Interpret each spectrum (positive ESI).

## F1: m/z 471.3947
118.0645	1 C8H8N+
130.0648	10 C9H8N+
131.0654	1
132.0435	5 C8H6NO+
132.0804	10 C9H10N+
134.0596	1 C8H8NO+
142.0643	4 C10H8N+
148.0749	6 C9H10NO+
159.0911	60 C10H11N2+
160.0754	100 C10H10NO+
161.0786	13
162.0827	1
177.1021	37 C10H13N2O+
178.1048	6
453.3843	10 C30H49N2O+
454.3890	4
468.5428	3
471.3949	6 precursor
C30H50N2O2, [M+H]+: N-arachinoyl-5-hydroxytryptamide or an isomer (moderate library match). CCCCCCCCCCCCCCCCCCCC(=O)NCCc1c[nH]c2ccc(O)cc12 The spectrum does not place double bonds or branches. Elutes at 10.1 min.

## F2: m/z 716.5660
247.2415	3
262.2506	5
264.2687	11 C18H34N+
272.2589	11 C16H34NO2+
282.2790	24 C18H36NO+
283.2818	5
300.2901	3
518.4933	7 C34H64NO2+
519.4969	4
536.5048	100 C34H66NO3+
537.5076	39
538.5121	7
554.5148	31 C34H68NO4+
555.5177	12
556.5240	3
575.5038	11 C37H67O4+
576.5064	5
599.5023	3
C40H78NO9+; most likely C40H77NO9 as [M+H]+. No structure assigned. Class: Sphingolipids. Elutes at 10.1 min.

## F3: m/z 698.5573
250.2519	7 C17H32N+
256.2605	2
262.2526	100 C18H32N+
263.2550	19
280.2634	16 C18H34NO+
281.2667	4
488.4823	3
500.4828	6 C34H62NO+
501.4879	2
502.4938	2
518.4932	17 C34H64NO2+
519.4989	7
599.5026	7 C39H67O4+
600.5073	3
601.5182	9 C39H69O4+
602.5237	3
680.5486	7
681.5533	4
C40H76NO8+; most likely C40H75NO8 as [M+H]+. No structure assigned. Class: Sphingolipids. Elutes at 10.1 min.

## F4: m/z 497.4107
118.0641	2 C8H8N+
130.0649	8 C9H8N+
132.0439	4 C8H6NO+
132.0798	10 C9H10N+
142.0632	2
148.0737	4
159.0915	61 C10H11N2+
160.0756	100 C10H10NO+
161.0785	10
165.0908	2
177.1020	44 C10H13N2O+
178.1051	4
321.3134	3 C22H41O+
479.4003	13 C32H51N2O+
480.4028	5
494.5682	8
495.5683	3
497.4119	10 precursor
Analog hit: FA 24:1 amide of serotonin | [M+H]+ | delta -28.0313 | -C2H4. That gives C32H52N2O2 ([M+H]+). Suggests C2H4 fewer (chain two carbons shorter). Elutes at 10.1 min.

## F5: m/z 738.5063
135.1170	8 C10H15+
137.1332	6
184.0727	8 C5H15NO4P+
261.2224	8
262.2558	6
263.2366	13 C18H31O+
265.2500	6
306.2792	26 C20H36NO+
308.2953	28 C20H38NO+
337.2763	9
339.2869	7
597.4878	100 C39H65O4+
598.4895	49
599.5018	21 C39H67O4+
601.5178	97 C39H69O4+
602.5241	25
735.5369	5
736.5137	5
Composition C41H73NO8P+; not identified further. Class: Glycerophospholipids. Elutes at 10.2 min.

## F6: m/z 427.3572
135.0802	4
137.0956	5 C9H13O+
149.0962	8 C10H13O+
151.0744	3
163.1120	8 C11H15O+
165.0903	100 C10H13O2+
166.0956	13
167.0688	2
175.1105	3
177.0905	11 C11H13O2+
189.0905	3
191.1072	13 C12H15O2+
203.1053	5 C13H15O2+
204.1118	2
205.1213	11 C13H17O2+
217.1230	4 C14H17O2+
219.1392	4
427.3576	4 precursor
Composition C29H47O2+; not identified further. Elutes at 10.3 min.
Candidates for C29H46O2 [M+H]+, with the chance of each: CC(C)=CCCC(C)=CCCC(C)CCCC1(C)CCc2c(C)c(O)c(C)c(C)c2O1, p=48% | none of these, p=52%

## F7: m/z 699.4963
95.0850	4 C7H11+
109.1011	4
121.1024	3
123.1167	3
155.0099	7 C3H8O5P+
245.2250	4 C18H29+
263.2357	10 C18H31O+
264.2380	4
265.2528	10 C18H33O+
337.2732	10 C21H37O3+
339.2885	10 C21H39O3+
559.4739	3
598.4863	3
599.5054	14
600.5089	5
601.5196	100 C39H69O4+
602.5229	44
603.5269	9
[M+H]+ of PA 36:3, C39H71O8P. Elutes at 10.3 min.

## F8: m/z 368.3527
280.3029	3
282.3160	100 C19H40N+
283.3196	22
284.2991	4
308.3310	3
312.3250	4
324.3261	4 C21H42NO+
326.3409	19 C21H44NO+
327.3430	3
366.3771	3
368.3519	8 precursor
Composition C23H46NO2+; not identified further. Elutes at 10.5 min.

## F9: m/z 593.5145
81.0708	4
95.0854	9 C7H11+
109.1005	7 C8H13+
123.1170	5 C9H15+
137.1305	5
161.1312	4
239.2365	7 C16H31O+
245.2260	6 C18H29+
257.2476	5 C16H33O2+
263.2357	12 C18H31O+
313.2740	100 C19H37O3+
314.2766	23
337.2737	64 C21H37O3+
338.2756	20
575.5038	20 C37H67O4+
576.5085	11 C37H68O4+•
591.4259	6
593.5151	6 precursor
Composition C37H69O5+; not identified further. Elutes at 10.6 min.

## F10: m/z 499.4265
118.0648	1 C8H8N+
130.0645	10 C9H8N+
131.0642	1
132.0445	5 C8H6NO+
132.0803	9 C9H10N+
133.0837	1
134.0596	1
142.0640	3 C10H8N+
148.0752	5 C9H10NO+
159.0914	65 C10H11N2+
160.0753	100 C10H10NO+
161.0787	13
177.1018	43 C10H13N2O+
178.1048	6
481.4152	12 C32H53N2O+
482.4188	4
499.4260	7 precursor
N-behenoyl-5-hydroxytryptamide, C32H54N2O2, [M+H]+, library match (level 2). SMILES c12cc(O)ccc1[nH]cc2CCNC(=O)CCCCCCCCCCCCCCCCCCCCC Branching and double-bond position are not determined by this spectrum. Elutes at 10.6 min.

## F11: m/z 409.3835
95.0851	71 C7H11+
107.0848	41 C8H11+
109.1012	71 C8H13+
119.0876	48
121.1006	58 C9H13+
123.1167	84 C9H15+
133.0996	81
135.1166	59 C10H15+
137.1319	48 C10H17+
147.1156	71 C11H15+
149.1317	73 C11H17+
159.1158	44 C12H15+
161.1321	64 C12H17+
163.1440	48
175.1470	62 C13H19+
187.1470	50 C14H19+
189.1636	41 C14H21+
409.3834	100 precursor
Composition C30H49+; not identified further. Elutes at 10.6 min.

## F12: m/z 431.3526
137.0593	19 C8H9O2+
149.0954	9 C10H13O+
151.0751	47 C9H11O2+
163.1111	12 C11H15O+
165.0543	25 C9H9O3+
165.0907	77 C10H13O2+
167.0700	100 C9H11O3+
168.0727	10
177.0908	20 C11H13O2+
179.0701	12 C10H11O3+
189.0899	12 C12H13O2+
191.1067	13 C12H15O2+
193.0857	17 C11H13O3+
203.1066	11 C13H15O2+
205.1218	13 C13H17O2+
207.1009	19 C12H15O3+
429.3741	9
431.3533	18 precursor
Ion formula probably C28H47O3+. Elutes at 10.7 min.

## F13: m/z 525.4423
130.0650	9 C9H8N+
131.0663	1
132.0443	3 C8H6NO+
132.0806	7 C9H10N+
142.0638	3
148.0744	4
159.0914	73 C10H11N2+
160.0753	100 C10H10NO+
161.0787	12
177.1017	50 C10H13N2O+
178.1055	6
349.3478	4
507.4323	15 C34H55N2O+
508.4344	7
522.5945	1
525.4413	14 precursor
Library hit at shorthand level: FA 24:1 amide of serotonin | C34H56N2O2 | [M+H]+. Elutes at 10.7 min.

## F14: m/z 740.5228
81.0706	2
95.0855	3
109.1010	3
121.1002	2
123.1162	4
135.1165	2
137.1325	2
161.1312	2
175.1473	2
245.2270	2
263.2368	10 C18H31O+
264.2400	2
306.2791	7 C20H36NO+
337.2730	7 C21H37O3+
338.2782	1
599.5037	100 C39H67O4+
600.5074	47
601.5115	10
PE 36:4, C41H74NO8P, [M+H]+; phosphatidylethanolamine by its class-specific fragments. Elutes at 10.9 min.

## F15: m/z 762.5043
120.9662	38
145.9953	4
164.0082	100 C2H8NNaO4P+
184.0732	68
185.0768	7
439.2253	12 C23H36O6P+
457.2325	7
599.5053	49 C39H67O4+
600.5089	16
601.5076	7
621.4858	83
622.4879	31
623.4938	7
719.4623	42 C39H69NaO8P+
720.4680	20
721.4660	5
759.5735	7
762.5054	81 precursor
Composition C41H74NNaO8P+; not identified further. Elutes at 11.0 min.

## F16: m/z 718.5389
97.1020	3
135.1151	3
239.2367	6 C16H31O+
265.2544	5
308.2936	8 C20H38NO+
313.2747	3
339.2914	5
574.4930	7 C33H69NO4P+
575.5007	4
577.5197	100 C37H69O4+
578.5216	48
579.5260	8
601.5186	5
623.4988	5 C34H72O7P+
659.5197	4
715.5131	11
716.5184	7
718.5338	4 precursor
PE 34:1, C39H76NO8P, [M+H]+; phosphatidylethanolamine by its class-specific fragments. Elutes at 11.0 min.

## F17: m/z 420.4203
80.0497	2 C5H6N+
150.1277	2 C10H16N+
151.1331	2
164.1439	2 C11H18N+
168.1378	13 C10H18NO+
169.1404	2
178.1600	1
308.3296	3 C21H42N+
318.3148	2 C22H40N+
320.3313	2 C22H42N+
332.3307	15 C23H42N+
333.3350	3
346.3450	2 C24H44N+
360.3635	3 C25H46N+
392.4240	2 C27H54N+
402.4117	2
403.4150	4
420.4199	100 precursor
Formula only (level 4): C28H53NO, [M+H]+. Elutes at 11.1 min.

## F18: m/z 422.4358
142.1590	3 C9H20N+
146.9830	3
170.1527	25 C10H20NO+
171.1586	3
200.2024	3
420.4203	3
422.4359	100 precursor
Composition C28H56NO+; not identified further. Elutes at 11.3 min.
Candidates for C28H55NO [M+H]+, with the chance of each: N-octadecyldec-9-enamide, C=CCCCCCCCC(=O)NCCCCCCCCCCCCCCCCCC, p=12% | 2-methyl-N-octadecylnon-8-enamide, C=CCCCCCC(C)C(=O)NCCCCCCCCCCCCCCCCCC, p=3% | none of these, p=85%

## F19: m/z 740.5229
95.0857	4
109.1012	2
120.9645	3
123.1157	2
164.0067	6
263.2366	9 C18H31O+
306.2773	6 C20H36NO+
337.2693	5
577.5210	3
599.4006	2
599.5039	100 C39H67O4+
600.5070	44
601.5101	8
603.5350	16 C39H71O4+
604.5379	4
697.4742	4
698.4880	2
740.5199	5 precursor
Fragments are those of a phosphatidylethanolamine. Mass fits PE 36:4, C41H74NO8P, as [M+H]+. Elutes at 11.4 min.

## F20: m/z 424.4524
88.0762	1 C4H10NO+
102.0919	1 C5H12NO+
172.1692	1 C10H22NO+
200.2009	10 C12H26NO+
201.2045	1
228.2310	3 C14H30NO+
229.2365	1
256.2636	4 C16H34NO+
257.2683	1
284.2951	1 C18H38NO+
422.4374	3
424.4521	100 precursor
C28H58NO+; most likely C28H57NO as [M+H]+. No structure assigned. Class: Fatty Acyls. Elutes at 11.4 min.
Candidates for C28H57NO [M+H]+, with the chance of each: N-hexadecyldodecanamide, CCCCCCCCCCCCCCCCNC(=O)CCCCCCCCCCC, p=46% | N-dodecylhexadecanamide, CCCCCCCCCCCCCCCC(=O)NCCCCCCCCCCCC, p=14% | N-octadecyldecanamide, CCCCCCCCCCCCCCCCCCNC(=O)CCCCCCCCC, p=7% | N-octylicosanamide, CCCCCCCCCCCCCCCCCCCC(=O)NCCCCCCCC, p=4% | N-tetradecyltetradecanamide, CCCCCCCCCCCCCCNC(=O)CCCCCCCCCCCCC, p=3% | none of these, p=26%

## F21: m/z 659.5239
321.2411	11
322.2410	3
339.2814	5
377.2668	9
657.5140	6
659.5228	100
Not annotated. Elutes at 11.6 min.

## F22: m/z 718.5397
95.0872	4
148.9982	4
184.0755	4
239.2366	6 C16H31O+
265.2536	6
308.2937	5 C20H38NO+
574.4882	4
577.5193	100 C37H69O4+
578.4523	4
578.5240	40
579.5278	7
589.4111	5
595.4721	6
601.5143	8
603.4130	4
623.5017	4
715.5490	12
716.5555	6
Level 3: PE 34:1 | C39H76NO8P | [M+H]+. Only the total of carbons and double bonds is known. Elutes at 11.6 min.

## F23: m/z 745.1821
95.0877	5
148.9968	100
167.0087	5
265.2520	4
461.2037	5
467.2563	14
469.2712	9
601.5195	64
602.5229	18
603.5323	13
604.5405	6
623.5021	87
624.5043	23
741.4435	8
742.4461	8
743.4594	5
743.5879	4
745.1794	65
Not annotated. Elutes at 13.0 min.

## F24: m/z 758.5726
101.0701	2
184.0734	100 C5H15NO4P+
185.0761	6
319.2246	1
337.1697	4
337.2769	1
406.3763	2
457.2356	8
458.2387	2
498.4226	1
575.5045	2
576.5162	1
719.4600	2
755.5875	4
756.4563	1
756.4976	2
756.5944	2
758.5779	13
phosphatidylcholine; PC 34:2; C42H80NO8P; [M+H]+. Elutes at 13.0 min.

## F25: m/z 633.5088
127.1098	3
183.1739	3 C12H23O+
355.2779	4
405.2919	3
411.3456	15
412.3532	2
433.3281	9 C25H46NaO4+
439.3783	11 C27H51O4+
440.3853	3
461.3594	5 C27H50NaO4+
462.3639	2
467.4113	4
631.5209	4
633.5090	100 precursor
C37H70NaO6+; most likely C37H70O6 as [M+Na]+. No structure assigned. Class: Glycerolipids. Elutes at 13.1 min.

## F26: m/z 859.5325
265.0078	2
265.2526	2
283.0190	100 C6H13NaO9P+
284.0232	7
285.0213	2
575.5042	7 C37H67O4+
576.5101	2
577.5205	12 C37H69O4+
578.5212	7
579.5256	3
597.4875	2
599.5029	11
600.5072	5
601.5135	2
603.5347	9 C39H71O4+
604.5359	2
857.5165	11
859.5314	18 precursor
C43H81NaO13P+; most likely C43H81O13P as [M+Na]+. No structure assigned. Elutes at 13.2 min.

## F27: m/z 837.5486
95.0848	3
109.1011	2
123.1165	3
135.1178	2
184.0730	9
239.2374	8 C16H31O+
247.2402	2
263.2381	4
265.2528	4 C18H33O+
313.2741	5 C19H37O3+
339.2885	2
573.4886	2
574.4893	3
575.5043	65 C37H67O4+
576.5075	28
577.5193	100 C37H69O4+
578.5235	42
579.5283	8
C43H82O13P+; most likely C43H81O13P as [M+H]+. No structure assigned. Elutes at 13.2 min.

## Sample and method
Source given for the study: food metagenome
Acquired on: maXis
Preparation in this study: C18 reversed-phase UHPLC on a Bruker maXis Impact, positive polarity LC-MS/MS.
Setting: food
Material: pistachio baklava
Method: maXis Impact C18 RP-UHPLC positive mode
Study: GFOP CMI workshop test data
Keywords: CMI workshop
Accession: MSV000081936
